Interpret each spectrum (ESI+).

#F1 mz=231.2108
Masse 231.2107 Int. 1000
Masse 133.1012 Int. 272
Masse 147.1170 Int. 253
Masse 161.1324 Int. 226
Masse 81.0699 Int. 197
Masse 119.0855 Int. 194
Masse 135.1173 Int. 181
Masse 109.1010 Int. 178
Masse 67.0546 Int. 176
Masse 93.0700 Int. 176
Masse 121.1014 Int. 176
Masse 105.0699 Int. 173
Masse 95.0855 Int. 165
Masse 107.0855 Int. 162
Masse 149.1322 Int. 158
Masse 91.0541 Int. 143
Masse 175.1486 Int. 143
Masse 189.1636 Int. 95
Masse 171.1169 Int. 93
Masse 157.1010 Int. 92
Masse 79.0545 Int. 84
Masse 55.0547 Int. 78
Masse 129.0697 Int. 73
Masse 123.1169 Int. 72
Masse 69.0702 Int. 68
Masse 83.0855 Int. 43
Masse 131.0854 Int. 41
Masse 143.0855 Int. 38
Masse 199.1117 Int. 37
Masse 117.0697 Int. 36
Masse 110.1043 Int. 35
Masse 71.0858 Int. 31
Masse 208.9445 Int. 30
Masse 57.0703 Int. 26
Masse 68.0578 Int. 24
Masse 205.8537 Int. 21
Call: The ion is C17H27+. Confidence 1.00. Retention time: 5.6 min.
Peaks:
- m/z 55.0547 C4H7+
- m/z 57.0703 C4H9+
- m/z 67.0546 C5H7+
- m/z 69.0702 C5H9+
- m/z 71.0858 C5H11+
- m/z 79.0545 C6H7+
- m/z 81.0699 C6H9+
- m/z 83.0855 C6H11+
- m/z 91.0541 C7H7+
- m/z 93.0700 C7H9+
- m/z 95.0855 C7H11+
- m/z 105.0699 C8H9+
- m/z 107.0855 C8H11+
- m/z 109.1010 C8H13+
- m/z 117.0697 C9H9+
- m/z 119.0855 C9H11+
- m/z 121.1014 C9H13+
- m/z 123.1169 C9H15+
- m/z 131.0854 C10H11+
- m/z 133.1012 C10H13+ (C7H14 lost)
- m/z 135.1173 C10H15+ (C7H12 lost)
- m/z 147.1170 C11H15+ (C6H12 lost)
- m/z 149.1322 C11H17+ (C6H10 lost)
- m/z 161.1324 C12H17+ (C5H10 lost)
- m/z 175.1486 C13H19+ (C4H8 lost)
- m/z 189.1636 C14H21+ (C3H6 lost)
- m/z 231.2107 precursor

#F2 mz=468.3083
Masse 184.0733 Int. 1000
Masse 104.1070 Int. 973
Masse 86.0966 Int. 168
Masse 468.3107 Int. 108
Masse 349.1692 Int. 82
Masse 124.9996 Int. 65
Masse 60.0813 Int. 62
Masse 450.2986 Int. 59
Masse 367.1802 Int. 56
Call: LPC 14:0, C22H46NO7P, [M+H]+; lysophosphatidylcholine by its class-specific fragments. Retention time: 5.6 min.
Peaks:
- m/z 60.0813 C3H10N+
- m/z 86.0966 C5H12N+
- m/z 104.1070 C5H14NO+
- m/z 124.9996 C2H6O4P+
- m/z 184.0733 C5H15NO4P+
- m/z 450.2986 C22H45NO6P+ (H2O lost)
- m/z 468.3107 precursor

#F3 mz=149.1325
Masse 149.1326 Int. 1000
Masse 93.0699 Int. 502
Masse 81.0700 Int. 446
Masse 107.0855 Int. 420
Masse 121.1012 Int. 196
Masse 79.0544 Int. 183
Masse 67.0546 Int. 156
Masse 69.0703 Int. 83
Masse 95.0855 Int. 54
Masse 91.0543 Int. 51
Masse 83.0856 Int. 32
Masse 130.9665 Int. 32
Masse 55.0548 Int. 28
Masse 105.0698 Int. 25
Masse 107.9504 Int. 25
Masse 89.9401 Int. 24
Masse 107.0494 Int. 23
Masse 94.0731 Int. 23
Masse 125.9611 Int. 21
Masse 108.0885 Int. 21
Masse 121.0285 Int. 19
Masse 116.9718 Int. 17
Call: The ion is C11H17+. Confidence 1.00. Retention time: 5.6 min.
Peaks:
- m/z 55.0548 C4H7+ (C7H10 lost)
- m/z 67.0546 C5H7+ (C6H10 lost)
- m/z 69.0703 C5H9+ (C6H8 lost)
- m/z 79.0544 C6H7+ (C5H10 lost)
- m/z 81.0700 C6H9+ (C5H8 lost)
- m/z 83.0856 C6H11+ (C5H6 lost)
- m/z 91.0543 C7H7+ (C4H10 lost)
- m/z 93.0699 C7H9+ (C4H8 lost)
- m/z 95.0855 C7H11+ (C4H6 lost)
- m/z 105.0698 C8H9+ (C3H8 lost)
- m/z 107.0855 C8H11+ (C3H6 lost)
- m/z 121.1012 C9H13+ (C2H4 lost)
- m/z 149.1326 precursor

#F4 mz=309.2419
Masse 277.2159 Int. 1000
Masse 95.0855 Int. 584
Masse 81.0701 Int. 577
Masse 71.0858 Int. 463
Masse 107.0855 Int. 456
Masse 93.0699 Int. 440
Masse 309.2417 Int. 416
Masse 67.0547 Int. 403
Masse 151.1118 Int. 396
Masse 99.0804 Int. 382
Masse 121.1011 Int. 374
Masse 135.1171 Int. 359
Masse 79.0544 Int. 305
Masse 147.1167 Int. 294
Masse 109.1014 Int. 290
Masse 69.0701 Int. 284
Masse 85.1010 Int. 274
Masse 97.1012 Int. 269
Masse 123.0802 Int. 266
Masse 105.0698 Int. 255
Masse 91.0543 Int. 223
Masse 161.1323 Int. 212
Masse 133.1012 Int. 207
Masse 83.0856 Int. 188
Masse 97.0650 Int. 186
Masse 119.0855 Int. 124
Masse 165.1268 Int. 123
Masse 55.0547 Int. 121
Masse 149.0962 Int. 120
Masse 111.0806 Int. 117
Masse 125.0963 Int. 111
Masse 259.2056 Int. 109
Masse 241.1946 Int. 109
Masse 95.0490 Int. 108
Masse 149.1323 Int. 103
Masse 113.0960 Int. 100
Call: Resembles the [M+H]+ spectrum of FA 18:3;O (m/z 295.2268); the precursor differs by +CH2. 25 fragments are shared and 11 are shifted. Formula C19H32O3, [M+H]+. Likely change: one more CH2 (methylated form or homolog). The scaffold is a hypothesis. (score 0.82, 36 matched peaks). Retention time: 5.7 min.
Peaks:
- m/z 55.0547 C4H7+
- m/z 67.0547 C5H7+
- m/z 69.0701 C5H9+
- m/z 71.0858 C5H11+
- m/z 79.0544 C6H7+
- m/z 81.0701 C6H9+
- m/z 83.0856 C6H11+
- m/z 85.1010 C6H13+
- m/z 91.0543 C7H7+
- m/z 93.0699 C7H9+
- m/z 95.0490 C6H7O+
- m/z 95.0855 C7H11+
- m/z 97.0650 C6H9O+
- m/z 97.1012 C7H13+
- m/z 99.0804 C6H11O+
- m/z 105.0698 C8H9+
- m/z 107.0855 C8H11+
- m/z 109.1014 C8H13+
- m/z 111.0806 C7H11O+
- m/z 113.0960 C7H13O+
- m/z 119.0855 C9H11+
- m/z 121.1011 C9H13+
- m/z 123.0802 C8H11O+
- m/z 125.0963 C8H13O+
- m/z 133.1012 C10H13+
- m/z 135.1171 C10H15+
- m/z 147.1167 C11H15+
- m/z 149.1323 C11H17+
- m/z 151.1118 C10H15O+
- m/z 161.1323 C12H17+
- m/z 165.1268 C11H17O+
- m/z 277.2159 C18H29O2+ (CH4O lost)
- m/z 309.2417 precursor

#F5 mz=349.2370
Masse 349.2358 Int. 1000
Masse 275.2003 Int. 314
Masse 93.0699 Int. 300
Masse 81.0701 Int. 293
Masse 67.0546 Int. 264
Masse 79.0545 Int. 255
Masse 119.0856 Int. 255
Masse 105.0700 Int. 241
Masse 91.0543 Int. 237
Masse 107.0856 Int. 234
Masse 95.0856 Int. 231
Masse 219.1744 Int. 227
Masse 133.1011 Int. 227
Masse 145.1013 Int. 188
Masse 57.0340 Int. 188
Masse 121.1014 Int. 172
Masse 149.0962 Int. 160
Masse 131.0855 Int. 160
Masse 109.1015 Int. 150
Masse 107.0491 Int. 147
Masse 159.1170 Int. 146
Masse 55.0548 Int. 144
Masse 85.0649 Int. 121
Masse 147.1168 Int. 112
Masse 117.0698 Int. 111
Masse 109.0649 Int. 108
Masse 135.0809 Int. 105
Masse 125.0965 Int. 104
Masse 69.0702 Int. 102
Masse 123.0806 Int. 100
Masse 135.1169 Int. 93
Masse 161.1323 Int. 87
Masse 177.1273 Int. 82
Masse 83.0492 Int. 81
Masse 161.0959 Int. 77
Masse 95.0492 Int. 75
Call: The ion is C21H33O4+. Confidence 1.00. Retention time: 5.7 min.
Peaks:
- m/z 55.0548 C4H7+
- m/z 57.0340 C3H5O+
- m/z 67.0546 C5H7+
- m/z 69.0702 C5H9+
- m/z 79.0545 C6H7+
- m/z 81.0701 C6H9+
- m/z 83.0492 C5H7O+
- m/z 85.0649 C5H9O+
- m/z 91.0543 C7H7+
- m/z 93.0699 C7H9+
- m/z 95.0492 C6H7O+
- m/z 95.0856 C7H11+
- m/z 105.0700 C8H9+
- m/z 107.0491 C7H7O+
- m/z 107.0856 C8H11+
- m/z 109.0649 C7H9O+
- m/z 109.1015 C8H13+
- m/z 117.0698 C9H9+
- m/z 119.0856 C9H11+
- m/z 121.1014 C9H13+
- m/z 123.0806 C8H11O+
- m/z 125.0965 C8H13O+
- m/z 131.0855 C10H11+
- m/z 133.1011 C10H13+
- m/z 135.0809 C9H11O+
- m/z 135.1169 C10H15+
- m/z 145.1013 C11H13+
- m/z 147.1168 C11H15+
- m/z 149.0962 C10H13O+
- m/z 159.1170 C12H15+
- m/z 161.0959 C11H13O+
- m/z 161.1323 C12H17+
- m/z 177.1273 C12H17O+
- m/z 219.1744 C15H23O+
- m/z 275.2003 C18H27O2+ (C3H6O2 lost)
- m/z 349.2358 precursor

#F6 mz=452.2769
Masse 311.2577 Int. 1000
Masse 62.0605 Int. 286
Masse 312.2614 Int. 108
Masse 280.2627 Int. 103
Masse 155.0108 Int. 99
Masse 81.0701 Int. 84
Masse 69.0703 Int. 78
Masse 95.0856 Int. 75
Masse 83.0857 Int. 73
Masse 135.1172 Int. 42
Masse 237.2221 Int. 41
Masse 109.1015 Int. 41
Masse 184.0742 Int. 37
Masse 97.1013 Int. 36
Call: lysophosphatidylethanolamine; LPE 16:1; C21H42NO7P; [M+H]+. The chain is known only by its carbons and double bonds. Retention time: 5.8 min.
Peaks:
- m/z 62.0605 C2H8NO+
- m/z 69.0703 C5H9+
- m/z 81.0701 C6H9+
- m/z 83.0857 C6H11+
- m/z 95.0856 C7H11+
- m/z 109.1015 C8H13+
- m/z 135.1172 C10H15+
- m/z 155.0108 C3H8O5P+
- m/z 237.2221 C16H29O+
- m/z 280.2627 C18H34NO+
- m/z 311.2577 C19H35O3+

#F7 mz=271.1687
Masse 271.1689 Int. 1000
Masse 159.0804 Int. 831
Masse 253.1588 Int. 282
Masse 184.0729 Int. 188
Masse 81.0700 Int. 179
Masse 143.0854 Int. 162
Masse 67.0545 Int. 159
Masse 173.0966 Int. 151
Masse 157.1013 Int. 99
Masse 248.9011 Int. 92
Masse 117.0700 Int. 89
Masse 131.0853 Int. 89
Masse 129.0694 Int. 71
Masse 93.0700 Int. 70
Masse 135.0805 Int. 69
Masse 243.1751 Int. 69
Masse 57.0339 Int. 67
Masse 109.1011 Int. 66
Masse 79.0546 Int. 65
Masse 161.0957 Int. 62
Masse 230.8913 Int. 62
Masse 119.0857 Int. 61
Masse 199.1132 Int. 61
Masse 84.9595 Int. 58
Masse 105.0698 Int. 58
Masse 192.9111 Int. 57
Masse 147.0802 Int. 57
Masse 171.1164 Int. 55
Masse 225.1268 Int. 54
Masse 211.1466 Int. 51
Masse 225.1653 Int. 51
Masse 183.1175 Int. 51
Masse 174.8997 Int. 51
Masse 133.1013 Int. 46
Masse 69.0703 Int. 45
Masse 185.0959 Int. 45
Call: The ion is C18H23O2+. Confidence 0.99. Retention time: 5.8 min.
Peaks:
- m/z 57.0339 C3H5O+
- m/z 67.0545 C5H7+
- m/z 69.0703 C5H9+
- m/z 79.0546 C6H7+
- m/z 81.0700 C6H9+
- m/z 93.0700 C7H9+
- m/z 105.0698 C8H9+
- m/z 109.1011 C8H13+
- m/z 117.0700 C9H9+
- m/z 119.0857 C9H11+
- m/z 129.0694 C10H9+
- m/z 131.0853 C10H11+
- m/z 133.1013 C10H13+
- m/z 135.0805 C9H11O+
- m/z 143.0854 C11H11+
- m/z 147.0802 C10H11O+
- m/z 157.1013 C12H13+
- m/z 159.0804 C11H11O+
- m/z 161.0957 C11H13O+
- m/z 171.1164 C13H15+
- m/z 173.0966 C12H13O+ (C6H10O lost)
- m/z 183.1175 C14H15+ (C4H8O2 lost)
- m/z 185.0959 C13H13O+ (C5H10O lost)
- m/z 225.1268 C16H17O+ (C2H6O lost)
- m/z 243.1751 C17H23O+ (CO lost)
- m/z 253.1588 C18H21O+ (H2O lost)
- m/z 271.1689 precursor

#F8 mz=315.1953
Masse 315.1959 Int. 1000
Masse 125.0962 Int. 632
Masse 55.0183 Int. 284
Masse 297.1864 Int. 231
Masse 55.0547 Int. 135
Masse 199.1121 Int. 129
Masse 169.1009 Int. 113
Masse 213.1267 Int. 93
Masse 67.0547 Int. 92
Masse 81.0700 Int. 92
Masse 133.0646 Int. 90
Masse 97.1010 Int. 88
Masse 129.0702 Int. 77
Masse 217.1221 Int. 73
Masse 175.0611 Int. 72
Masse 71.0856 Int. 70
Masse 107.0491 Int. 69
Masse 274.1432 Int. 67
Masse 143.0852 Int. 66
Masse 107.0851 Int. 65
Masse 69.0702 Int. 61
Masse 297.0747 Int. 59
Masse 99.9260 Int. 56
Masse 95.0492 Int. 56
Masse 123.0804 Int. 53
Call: The ion is C20H27O3+. Confidence 1.00. Retention time: 5.8 min.
Ranked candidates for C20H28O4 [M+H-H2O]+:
- CCCCCC(=O)C=CC1C=CC(=O)C1CC=CCCCC(=O)O 41%
- something else 59%
Peaks:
- m/z 55.0183 C3H3O+
- m/z 55.0547 C4H7+
- m/z 67.0547 C5H7+
- m/z 69.0702 C5H9+
- m/z 71.0856 C5H11+
- m/z 81.0700 C6H9+
- m/z 95.0492 C6H7O+
- m/z 97.1010 C7H13+
- m/z 107.0491 C7H7O+
- m/z 107.0851 C8H11+
- m/z 123.0804 C8H11O+
- m/z 125.0962 C8H13O+
- m/z 129.0702 C10H9+
- m/z 133.0646 C9H9O+
- m/z 143.0852 C11H11+
- m/z 169.1009 C13H13+
- m/z 199.1121 C14H15O+
- m/z 213.1267 C15H17O+
- m/z 217.1221 C14H17O2+ (C6H10O lost)
- m/z 315.1959 precursor

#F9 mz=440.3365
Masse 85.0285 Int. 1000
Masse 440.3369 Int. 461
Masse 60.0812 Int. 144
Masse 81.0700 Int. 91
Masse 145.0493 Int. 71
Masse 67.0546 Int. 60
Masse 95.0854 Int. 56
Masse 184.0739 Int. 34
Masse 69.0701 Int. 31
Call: Fragments are those of a acylcarnitine. Mass fits CAR 18:2;O, C25H45NO5, as [M+H]+. Retention time: 5.8 min.
Peaks:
- m/z 60.0812 C3H10N+
- m/z 67.0546 C5H7+
- m/z 81.0700 C6H9+
- m/z 85.0285 C4H5O2+
- m/z 95.0854 C7H11+
- m/z 145.0493 C6H9O4+
- m/z 440.3369 precursor

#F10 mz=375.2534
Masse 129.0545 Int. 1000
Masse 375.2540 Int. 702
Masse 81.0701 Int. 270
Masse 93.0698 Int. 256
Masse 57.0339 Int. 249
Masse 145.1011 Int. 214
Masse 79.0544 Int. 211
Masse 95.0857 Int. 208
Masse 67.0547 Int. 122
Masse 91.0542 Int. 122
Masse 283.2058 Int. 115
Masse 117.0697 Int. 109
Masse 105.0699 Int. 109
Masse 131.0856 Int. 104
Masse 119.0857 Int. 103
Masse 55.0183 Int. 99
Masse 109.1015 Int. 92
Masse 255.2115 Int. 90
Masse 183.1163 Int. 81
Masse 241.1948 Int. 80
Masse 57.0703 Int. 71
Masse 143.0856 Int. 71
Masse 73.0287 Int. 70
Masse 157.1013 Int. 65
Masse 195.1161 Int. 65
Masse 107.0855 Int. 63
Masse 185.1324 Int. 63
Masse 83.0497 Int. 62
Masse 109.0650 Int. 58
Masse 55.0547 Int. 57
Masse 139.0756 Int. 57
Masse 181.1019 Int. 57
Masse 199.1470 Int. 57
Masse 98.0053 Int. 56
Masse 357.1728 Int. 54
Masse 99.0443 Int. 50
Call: The ion is C23H35O4+. Confidence 1.00. Retention time: 5.8 min.
Peaks:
- m/z 55.0183 C3H3O+
- m/z 55.0547 C4H7+
- m/z 57.0339 C3H5O+
- m/z 57.0703 C4H9+
- m/z 67.0547 C5H7+
- m/z 73.0287 C3H5O2+
- m/z 79.0544 C6H7+
- m/z 81.0701 C6H9+
- m/z 83.0497 C5H7O+
- m/z 91.0542 C7H7+
- m/z 93.0698 C7H9+
- m/z 95.0857 C7H11+
- m/z 99.0443 C5H7O2+
- m/z 105.0699 C8H9+
- m/z 107.0855 C8H11+
- m/z 109.0650 C7H9O+
- m/z 109.1015 C8H13+
- m/z 117.0697 C9H9+
- m/z 119.0857 C9H11+
- m/z 129.0545 C6H9O3+
- m/z 131.0856 C10H11+
- m/z 139.0756 C8H11O2+
- m/z 143.0856 C11H11+
- m/z 145.1011 C11H13+
- m/z 157.1013 C12H13+
- m/z 181.1019 C14H13+
- m/z 183.1163 C14H15+
- m/z 185.1324 C14H17+
- m/z 195.1161 C15H15+
- m/z 241.1948 C18H25+
- m/z 255.2115 C19H27+
- m/z 283.2058 C20H27O+ (C3H8O3 lost)
- m/z 375.2540 precursor

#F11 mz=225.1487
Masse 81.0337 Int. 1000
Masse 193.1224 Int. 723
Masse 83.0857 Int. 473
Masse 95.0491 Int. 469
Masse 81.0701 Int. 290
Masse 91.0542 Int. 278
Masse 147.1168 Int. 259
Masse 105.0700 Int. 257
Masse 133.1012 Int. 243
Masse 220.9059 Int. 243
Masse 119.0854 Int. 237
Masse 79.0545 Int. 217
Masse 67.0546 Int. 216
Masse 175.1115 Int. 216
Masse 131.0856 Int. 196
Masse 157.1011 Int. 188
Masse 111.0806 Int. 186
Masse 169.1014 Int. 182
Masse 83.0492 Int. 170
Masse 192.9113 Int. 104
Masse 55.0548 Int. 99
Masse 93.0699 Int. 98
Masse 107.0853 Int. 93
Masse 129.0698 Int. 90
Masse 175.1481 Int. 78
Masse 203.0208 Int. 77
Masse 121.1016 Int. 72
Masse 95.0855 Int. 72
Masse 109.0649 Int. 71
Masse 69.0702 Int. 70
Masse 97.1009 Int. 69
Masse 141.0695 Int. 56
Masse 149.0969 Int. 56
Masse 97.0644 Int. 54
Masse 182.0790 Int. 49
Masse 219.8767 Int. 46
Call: Ion C13H21O3+, likely [M+H]+ of C13H20O3; structure open. Confidence 0.99. Retention time: 5.8 min.
Ranked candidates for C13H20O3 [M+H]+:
- methyl 8-(furan-2-yl)octanoate, COC(=O)CCCCCCCc1ccco1 28%
- 1-(furan-2-yl)-6-methoxy-6-methylheptan-3-one, COC(C)(C)CCC(=O)CCc1ccco1 4%
- something else 68%
Peaks:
- m/z 55.0548 C4H7+
- m/z 67.0546 C5H7+
- m/z 69.0702 C5H9+
- m/z 79.0545 C6H7+
- m/z 81.0337 C5H5O+
- m/z 81.0701 C6H9+
- m/z 83.0492 C5H7O+
- m/z 83.0857 C6H11+
- m/z 91.0542 C7H7+
- m/z 93.0699 C7H9+
- m/z 95.0491 C6H7O+
- m/z 95.0855 C7H11+
- m/z 97.0644 C6H9O+
- m/z 97.1009 C7H13+
- m/z 105.0700 C8H9+
- m/z 107.0853 C8H11+
- m/z 109.0649 C7H9O+
- m/z 111.0806 C7H11O+
- m/z 119.0854 C9H11+
- m/z 121.1016 C9H13+
- m/z 129.0698 C10H9+ (C3H12O3 lost)
- m/z 131.0856 C10H11+ (C3H10O3 lost)
- m/z 133.1012 C10H13+ (C3H8O3 lost)
- m/z 141.0695 C11H9+ (C2H12O3 lost)
- m/z 147.1168 C11H15+ (C2H6O3 lost)
- m/z 149.0969 C10H13O+ (C3H8O2 lost)
- m/z 157.1011 C12H13+ (CH8O3 lost)
- m/z 175.1115 C12H15O+ (CH6O2 lost)
- m/z 193.1224 C12H17O2+ (CH4O lost)

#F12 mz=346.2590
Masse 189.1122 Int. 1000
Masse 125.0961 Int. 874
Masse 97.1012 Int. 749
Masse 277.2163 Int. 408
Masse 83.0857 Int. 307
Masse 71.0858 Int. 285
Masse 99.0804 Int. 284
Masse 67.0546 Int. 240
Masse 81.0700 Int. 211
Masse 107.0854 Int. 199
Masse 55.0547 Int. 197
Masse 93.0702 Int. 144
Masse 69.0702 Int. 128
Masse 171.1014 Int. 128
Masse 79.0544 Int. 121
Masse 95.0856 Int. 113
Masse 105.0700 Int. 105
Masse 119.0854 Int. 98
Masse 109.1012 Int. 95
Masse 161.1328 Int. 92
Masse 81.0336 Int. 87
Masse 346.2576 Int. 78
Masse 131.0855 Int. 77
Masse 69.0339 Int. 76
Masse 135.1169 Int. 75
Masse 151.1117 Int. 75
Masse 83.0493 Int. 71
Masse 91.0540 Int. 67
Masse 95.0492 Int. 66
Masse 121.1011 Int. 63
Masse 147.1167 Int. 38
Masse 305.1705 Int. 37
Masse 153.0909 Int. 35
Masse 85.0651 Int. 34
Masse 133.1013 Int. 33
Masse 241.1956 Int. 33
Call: The ion is C18H36NO5+. Confidence 0.91. Retention time: 5.8 min.
Peaks:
- m/z 55.0547 C4H7+
- m/z 67.0546 C5H7+
- m/z 69.0339 C4H5O+
- m/z 69.0702 C5H9+
- m/z 71.0858 C5H11+
- m/z 79.0544 C6H7+
- m/z 81.0336 C5H5O+
- m/z 81.0700 C6H9+
- m/z 83.0493 C5H7O+
- m/z 83.0857 C6H11+
- m/z 91.0540 C7H7+
- m/z 93.0702 C7H9+
- m/z 95.0492 C6H7O+
- m/z 95.0856 C7H11+
- m/z 97.1012 C7H13+
- m/z 99.0804 C6H11O+
- m/z 105.0700 C8H9+
- m/z 107.0854 C8H11+
- m/z 109.1012 C8H13+
- m/z 119.0854 C9H11+
- m/z 121.1011 C9H13+
- m/z 125.0961 C8H13O+
- m/z 131.0855 C10H11+
- m/z 135.1169 C10H15+
- m/z 151.1117 C10H15O+
- m/z 161.1328 C12H17+
- m/z 171.1014 C9H15O3+
- m/z 189.1122 C9H17O4+
- m/z 346.2576 precursor

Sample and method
Source: Mus musculus
MS platform: Q Exactive
Extract: methanol-water (1:1)
Material: kidney
Sex: female
Method: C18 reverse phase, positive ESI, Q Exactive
Project: ABX 3D Mouse Plates 17-21
